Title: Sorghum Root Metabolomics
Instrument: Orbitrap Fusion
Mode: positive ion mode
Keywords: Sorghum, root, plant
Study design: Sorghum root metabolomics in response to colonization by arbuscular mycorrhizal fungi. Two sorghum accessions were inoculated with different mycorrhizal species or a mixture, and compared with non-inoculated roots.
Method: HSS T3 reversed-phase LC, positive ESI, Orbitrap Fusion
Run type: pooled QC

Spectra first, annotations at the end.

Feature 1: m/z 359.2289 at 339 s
86.0960:100[C5H12N+] 123.1466:4 129.1018:14[C6H13N2O+] 143.1176:55[C7H15N2O+] 153.1599:5 157.1331:68[C8H17N2O+] 171.1129:22[C8H15N2O2+] 175.1072:22[C7H15N2O3+] 185.1283:36[C9H17N2O2+]
Feature 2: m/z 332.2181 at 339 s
86.0960:100[C5H12N+] 102.0545:25[C4H8NO2+] 132.1016:8[C6H14NO2+] 155.0810:12[C7H11N2O2+] 173.0916:17[C7H13N2O3+] 197.1286:7[C10H17N2O2+] 199.1801:10[C11H23N2O+] 243.1354:5
Feature 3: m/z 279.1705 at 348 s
84.0803:20[C5H10N+] 105.0330:100[C7H5O+] 114.1271:7[C7H16N+] 130.1225:6[C7H16NO+] 132.0443:5[C8H6NO+] 188.1070:5[C12H14NO+ loss of C3H9NO2] 197.0602:5 206.0596:4 224.0709:5 279.1697:8[C15H23N2O3+ (precursor)]
Feature 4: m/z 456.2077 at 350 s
85.0282:5[C4H5O2+] 109.0642:4[C7H9O+] 127.0384:5[C6H7O3+] 127.0750:28[C7H11O2+] 145.0492:6[C6H9O4+] 145.0856:100[C7H13O3+]
Feature 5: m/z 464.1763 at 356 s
97.0278:5[C5H5O2+] 111.0438:6[C6H7O2+] 125.0592:14[C7H9O2+] 153.0543:100[C8H9O3+]
Feature 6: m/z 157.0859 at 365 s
81.0697:7[C6H9+ loss of C2H4O3] 91.0537:82[C7H7+ loss of CH6O3] 92.9475:5 93.0694:66[C7H9+ loss of CH2O2 + H2O] 95.0486:100[C6H7O+ loss of C2H6O2] 97.0279:15[C5H5O2+ loss of C3H8O] 103.0539:9[C8H7+ loss of 3 H2O] 105.0440:32
Feature 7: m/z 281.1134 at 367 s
80.8757:5 88.0389:8[C3H6NO2+] 91.0542:5[C7H7+ benzyl/tropylium] 103.0540:5[C8H7+] 120.0802:100[C8H10N+ phenylalanine immonium] 131.0494:5[C9H7O+] 166.0866:7[C9H12NO2+ (piece *NC(Cc1ccccc1)C(=O)O)] 172.0760:6[C11H10NO+] 175.0876:8 182.0596:8[C12H8NO+ loss of CH9NO4] 199.8168:5 200.0703:18[C12H10NO2+ loss of CH7NO3] 209.9221:5
Feature 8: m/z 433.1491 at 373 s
86.9322:5 106.0288:13 124.0389:23 127.0387:6[C6H7O3+] 139.0386:73[C7H7O3+] 142.1549:6 151.0386:6[C8H7O3+] 156.0558:7 171.0648:100[C8H11O4+] 268.0812:28
Feature 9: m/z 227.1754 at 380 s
100.1116:100[C6H14N+] 114.0909:60[C6H12NO+] 118.9747:4 209.1639:4[C12H21N2O+ loss of H2O]
Feature 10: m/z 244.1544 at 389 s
83.0488:20[C5H7O+] 85.0280:100[C4H5O2+] 101.0593:9[C5H9O2+] 134.1235:5 232.8865:7
Feature 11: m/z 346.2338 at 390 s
86.0960:100[C5H12N+] 116.0702:4[C5H10NO2+] 199.1805:16[C11H23N2O+] 215.1391:8[C10H19N2O3+] 289.8791:5
Feature 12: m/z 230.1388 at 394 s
81.0332:12[C5H5O+] 81.0695:9[C6H9+] 90.0546:6[C3H8NO2+] 93.0693:7[C7H9+] 95.0851:100[C7H11+] 97.0197:4 123.0799:27[C8H11O+] 129.1022:4
Feature 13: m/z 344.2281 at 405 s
89.0593:100[C4H9O2+ (piece *CCOCCO)] 116.0703:14 133.0855:39[C6H13O3+ (piece *CCOCCOCCO)] 177.1124:6[C8H17O4+ (piece *CCOCCOCCOCCO)] 201.1240:6 283.0601:15 312.9969:4
Feature 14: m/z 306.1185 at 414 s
95.0484:8[C6H7O+] 98.0231:17[C4H4NO2+] 116.0338:18[C4H6NO3+] 124.0752:30[C7H10NO+] 142.0860:47[C7H12NO2+] 184.0965:30[C9H14NO3+] 202.1070:100[C9H16NO4+] 219.1755:10 292.1731:5
Feature 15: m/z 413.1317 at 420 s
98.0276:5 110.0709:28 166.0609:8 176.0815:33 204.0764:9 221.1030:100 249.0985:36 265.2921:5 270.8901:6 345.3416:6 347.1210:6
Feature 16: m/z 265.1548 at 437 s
120.0803:100[C8H10N+] 149.0592:5[C9H9O2+] 166.0857:18[C9H12NO2+ loss of C5H9NO]
Feature 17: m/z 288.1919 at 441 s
86.0960:26[C5H12N+] 92.9859:4 113.0277:4 129.1018:100[C6H13N2O+] 132.1014:16[C6H14NO2+] 143.1175:8[C7H15N2O+] 189.1240:5
Feature 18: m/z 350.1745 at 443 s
86.0959:38[C5H12N+] 87.0550:10[C3H7N2O+] 104.0522:8[C4H10NS+] 128.1063:8[C7H14NO+] 133.0312:6[C5H9O2S+] 150.0578:9[C5H12NO2S+] 173.1281:100[C8H17N2O2+]
Feature 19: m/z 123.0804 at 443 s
95.0487:61[C6H7O+ loss of C2H4] 105.0444:14 108.0564:5 123.0800:100[C8H11O+ (precursor)]
Feature 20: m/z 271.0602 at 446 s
149.0227:6[C8H5O3+] 164.8580:4 215.0698:15[C13H11O3+ loss of C2O2] 248.1527:4 271.0602:100[C15H11O5+ (precursor)]
Feature 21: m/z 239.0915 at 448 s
103.0537:8[C8H7+] 105.0131:6 105.0694:9[C8H9+] 107.0485:15[C7H7O+] 121.0280:21[C7H5O2+] 131.0486:8[C9H7O+] 133.0643:100[C9H9O+] 133.1007:6[C10H13+] 137.0595:12[C8H9O2+] 149.0592:97[C9H9O2+ loss of C3H6O3] 161.0959:16[C11H13O+ loss of CH2O4] 179.0337:17[C9H7O4+ loss of C3H8O] 227.9020:6
Feature 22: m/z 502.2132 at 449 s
87.0437:7[C4H7O2+] 97.0285:12[C5H5O2+] 115.0386:19[C5H7O3+] 126.9361:5 127.0748:7[C7H11O2+] 131.0697:17[C6H11O3+] 133.0489:13[C5H9O4+] 145.0854:100[C7H13O3+]

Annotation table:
1 (359.2289): Ion C16H31N4O5+, likely [M+H]+ of C16H30N4O5; structure open.
2 (332.2181): Ion C15H30N3O5+, likely [M+H]+ of C15H29N3O5; structure open.
3 (279.1705): Ion formula C15H23N2O3+; adduct and structure open.
Possible structures for C15H22N2O3 [M+H]+ (probability): ethyl (2S)-6-amino-2-benzamidohexanoate, CCOC(=O)C(CCCCN)NC(=O)c1ccccc1, p=7% | CN(C)CCCCC(NC(=O)c1ccccc1)C(=O)O (in silico), p=6% | something else, p=87%
4 (456.2077): Ion C18H34NO12+, likely [M+NH4]+ of C18H30O12; structure open.
5 (464.1763): Ion C19H30NO12+, likely [M+NH4]+ of C19H26O12; structure open.
Possible structures for C19H26O12 [M+NH4]+ (probability): COc1cc(C=O)ccc1OC1OC(COC2OCC(O)C(O)C2O)C(O)C(O)C1O (in silico), p=15% | Bretschneideroside a, COc1cc(C=O)ccc1OC1OC(COC2OCC(O)(CO)C2O)C(O)C(O)C1O, p=6% | something else, p=79%
6 (157.0859): Ion formula C8H13O3+; adduct and structure open.
7 (281.1134): Neutral formula C13H16N2O5 ([M+H]+); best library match Asp-Phe, SMILES NC(CC(=O)O)C(=O)NC(Cc1ccccc1)C(=O)O.
8 (433.1491): Ion formula C22H25O9+; adduct and structure open. Another ion of the same compound would help confirm this.
9 (227.1754): Ion formula C12H23N2O2+; adduct and structure open.
10 (244.1544): Ion formula C12H22NO4+; adduct and structure open.
11 (346.2338): Ion C16H32N3O5+, likely [M+H]+ of C16H31N3O5; structure open.
12 (230.1388): Ion formula C11H20NO4+; adduct and structure open.
13 (344.2281): heptaethylene glycol, OCCOCCOCCOCCOCCOCCOCCO; C14H30O8, [M+NH4]+. No standard was run.
Possible structures for C14H30O8 [M+NH4]+ (probability): heptaethylene glycol, OCCOCCOCCOCCOCCOCCOCCO, p=91% | something else, p=9%
14 (306.1185): Ion formula C12H20NO8+; adduct and structure open. Class: Carboxylic acids and derivatives.
15 (413.1317): Unassigned.
16 (265.1548): Ion C14H21N2O3+, likely [M+H]+ of C14H20N2O3; structure open.
Possible structures for C14H20N2O3 [M+H]+ (probability): 2-(5-aminopentanoylamino)-3-phenylpropanoic acid, NCCCCC(=O)NC(Cc1ccccc1)C(=O)O, p=30% | something else, p=70%
17 (288.1919): Ion C13H26N3O4+, likely [M+H]+ of C13H25N3O4; structure open.
Possible structures for C13H25N3O4 [M+H]+ (probability): Gly-Val-Leu, CC(C)CC(NC(=O)C(NC(=O)CN)C(C)C)C(=O)O, p=32% | Gly-Val-Ile, CCC(C)C(NC(=O)C(NC(=O)CN)C(C)C)C(=O)O, p=7% | something else, p=61%
18 (350.1745): Ion C14H28N3O5S+, likely [M+H]+ of C14H27N3O5S; structure open. Class: Carboxylic acids and derivatives.
Possible structures for C14H27N3O5S [M+H]+ (probability): Ser-Ile-Met, CCC(C)C(NC(=O)C(N)CO)C(=O)NC(CCSC)C(=O)O, p=11% | Ser-Leu-Met, CSCCC(NC(=O)C(CC(C)C)NC(=O)C(N)CO)C(=O)O, p=6% | something else, p=83%
19 (123.0804): Ion C8H11O+, likely [M+H]+ of C8H10O; structure open.
Possible structures for C8H10O [M+H]+ (probability): Ethyl phenyl ether, CCOc1ccccc1, p=28% | 3-Ethylphenol, CCc1cccc(O)c1, p=5% | 4-Ethylphenol, CCc1ccc(O)cc1, p=3% | something else, p=64%
20 (271.0602): Ion formula C15H11O5+; adduct and structure open.
21 (239.0915): Ion C12H15O5+, likely [M+H]+ of C12H14O5; structure open.
22 (502.2132): Ion formula C19H36NO14+; adduct and structure open.
